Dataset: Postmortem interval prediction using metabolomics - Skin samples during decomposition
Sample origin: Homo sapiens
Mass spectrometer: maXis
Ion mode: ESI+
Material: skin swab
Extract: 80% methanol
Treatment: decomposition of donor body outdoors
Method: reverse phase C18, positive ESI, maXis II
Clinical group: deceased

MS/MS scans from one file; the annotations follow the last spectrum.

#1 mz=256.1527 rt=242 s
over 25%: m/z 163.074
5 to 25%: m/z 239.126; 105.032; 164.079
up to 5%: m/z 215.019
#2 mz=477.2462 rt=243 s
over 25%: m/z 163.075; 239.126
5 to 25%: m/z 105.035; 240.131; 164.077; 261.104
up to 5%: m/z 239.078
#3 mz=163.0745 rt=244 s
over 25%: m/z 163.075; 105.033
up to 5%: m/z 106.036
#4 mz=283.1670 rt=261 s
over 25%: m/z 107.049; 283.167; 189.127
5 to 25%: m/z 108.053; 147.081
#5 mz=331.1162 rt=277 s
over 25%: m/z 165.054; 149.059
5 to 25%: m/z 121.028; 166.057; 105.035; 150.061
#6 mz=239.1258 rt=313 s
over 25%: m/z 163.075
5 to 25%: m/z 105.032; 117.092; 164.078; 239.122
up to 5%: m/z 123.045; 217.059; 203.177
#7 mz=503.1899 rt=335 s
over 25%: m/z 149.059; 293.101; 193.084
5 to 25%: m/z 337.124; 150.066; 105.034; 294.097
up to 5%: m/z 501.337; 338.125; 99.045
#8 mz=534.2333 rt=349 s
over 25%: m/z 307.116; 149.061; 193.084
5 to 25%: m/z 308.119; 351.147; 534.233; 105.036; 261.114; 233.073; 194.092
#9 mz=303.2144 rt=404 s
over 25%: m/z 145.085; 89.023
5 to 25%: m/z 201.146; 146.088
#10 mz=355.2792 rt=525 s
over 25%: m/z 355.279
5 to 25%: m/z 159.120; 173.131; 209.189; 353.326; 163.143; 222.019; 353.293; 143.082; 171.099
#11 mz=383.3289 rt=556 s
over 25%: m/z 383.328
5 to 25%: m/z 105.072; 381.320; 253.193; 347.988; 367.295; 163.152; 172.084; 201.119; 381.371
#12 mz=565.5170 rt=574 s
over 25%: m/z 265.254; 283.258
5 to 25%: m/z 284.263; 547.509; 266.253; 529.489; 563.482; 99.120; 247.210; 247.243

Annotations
1 (256.1527): Likely formula C13H18O4 ([M+NH4]+, ion C13H22NO4+). Class: Benzene and substituted derivatives.
Ranked candidates for C13H18O4 [M+NH4]+: 1-(2-hydroxypropoxy)propan-2-yl benzoate, CC(O)COCC(C)OC(=O)c1ccccc1 (28%); 1-(1-hydroxypropan-2-yloxy)propan-2-yl benzoate, CC(CO)OCC(C)OC(=O)c1ccccc1 (9%); 2-(2-hydroxypropoxy)propyl benzoate, CC(O)COC(C)COC(=O)c1ccccc1 (7%); 2-(1-hydroxypropan-2-yloxy)propyl benzoate, CC(CO)OC(C)COC(=O)c1ccccc1 (3%); none of these (53%)
Peak formulas, by exact mass: 105.032 C7H5O+; 163.074 C10H11O2+; 239.126 C13H19O4+
2 (477.2462): Ion formula C26H37O8+; adduct and structure open.
Ranked candidates for C13H18O4 [2M+H]+: 1-(2-hydroxypropoxy)propan-2-yl benzoate, CC(O)COCC(C)OC(=O)c1ccccc1 (30%); 3-(3-hydroxypropoxy)propyl benzoate, O=C(OCCCOCCCO)c1ccccc1 (12%); 1-(1-hydroxypropan-2-yloxy)propan-2-yl benzoate, CC(CO)OCC(C)OC(=O)c1ccccc1 (8%); 2-(2-hydroxypropoxy)propyl benzoate, CC(O)COC(C)COC(=O)c1ccccc1 (7%); none of these (43%)
Peak formulas, by exact mass: 105.035 C7H5O+; 163.075 C10H11O2+; 239.078 C8H15O8+; 239.126 C13H19O4+
3 (163.0745): Ion formula C10H11O2+; adduct and structure open. Possibly formed in the source.
Peak formulas, by exact mass: 105.033 C7H5O+; 163.075 C10H11O2+ precursor
4 (283.1670): Ion formula C19H23O2+; adduct and structure open.
Ranked candidates for C19H24O3 [M+H-H2O]+: Centrolobol, Oc1ccc(CCCCC(O)CCc2ccc(O)cc2)cc1 (10%); none of these (90%)
Peak formulas, by exact mass: 107.049 C7H7O+; 147.081 C10H11O+; 189.127 C13H17O+; 283.167 C19H23O2+ precursor
5 (331.1162): Likely formula C18H18O6 ([M+H]+, ion C18H19O6+). Class: Benzene and substituted derivatives.
Ranked candidates for C18H18O6 [M+H]+: O=C(OCCOCCOC(=O)c1ccc(O)cc1)c1ccccc1 (in silico) (15%); O=C(OCCOCCOC(=O)c1ccccc1O)c1ccccc1 (in silico) (3%); none of these (82%)
Peak formulas, by exact mass: 105.035 C7H5O+; 121.028 C7H5O2+; 149.059 C9H9O2+; 165.054 C9H9O3+
6 (239.1258): Likely formula C13H18O4 ([M+H]+, ion C13H19O4+). Class: Benzene and substituted derivatives.
Ranked candidates for C13H18O4 [M+H]+: 1-(2-hydroxypropoxy)propan-2-yl benzoate, CC(O)COCC(C)OC(=O)c1ccccc1 (30%); 3-(3-hydroxypropoxy)propyl benzoate, O=C(OCCCOCCCO)c1ccccc1 (12%); 2-(2-hydroxypropoxy)propyl benzoate, CC(O)COC(C)COC(=O)c1ccccc1 (6%); 1-(1-hydroxypropan-2-yloxy)propan-2-yl benzoate, CC(CO)OCC(C)OC(=O)c1ccccc1 (6%); 2-(1-hydroxypropan-2-yloxy)propyl benzoate, CC(CO)OC(C)COC(=O)c1ccccc1 (3%); none of these (43%)
Peak formulas, by exact mass: 105.032 C7H5O+; 117.092 C6H13O2+; 163.075 C10H11O2+
7 (503.1899): Likely formula C26H30O10 ([M+H]+, ion C26H31O10+).
Ranked candidates for C26H30O10 [M+H]+: O=C(CCC(=O)OCCOCCOC(=O)c1ccccc1)OCCOCCOC(=O)c1ccccc1 (in silico) (22%); none of these (78%)
Peak formulas, by exact mass: 105.034 C7H5O+; 149.059 C9H9O2+; 193.084 C11H13O3+; 293.101 C15H17O6+; 337.124 C24H17O2+
8 (534.2333): Likely formula C27H32O10 ([M+NH4]+, ion C27H36NO10+).
Ranked candidates for C27H32O10 [M+NH4]+: O=C(CCCC(=O)OCCOCCOC(=O)c1ccccc1)OCCOCCOC(=O)c1ccccc1 (in silico) (20%); none of these (80%)
Peak formulas, by exact mass: 149.061 C9H9O2+; 193.084 C11H13O3+; 261.114 C15H17O4+; 307.116 C16H19O6+; 534.233 C27H36NO10+ precursor
9 (303.2144): Likely formula C16H30O5 ([M+H]+, ion C16H31O5+).
Ranked candidates for C16H30O5 [M+H]+: dibutyl 2-butoxybutanedioate, CCCCOC(=O)CC(OCCCC)C(=O)OCCCC (50%); bis(2-methylpropyl) 2-(2-methylpropoxy)butanedioate, CC(C)COC(=O)CC(OCC(C)C)C(=O)OCC(C)C (15%); none of these (35%)
Peak formulas, by exact mass: 89.023 C3H5O3+; 145.085 C7H13O3+; 201.146 C11H21O3+
10 (355.2792): Unassigned.
11 (383.3289): No confident match or formula.
12 (565.5170): Ion formula C36H69O4+; adduct and structure open.
Peak formulas, by exact mass: 247.243 C18H31+; 265.254 C18H33O+; 547.509 C36H67O3+
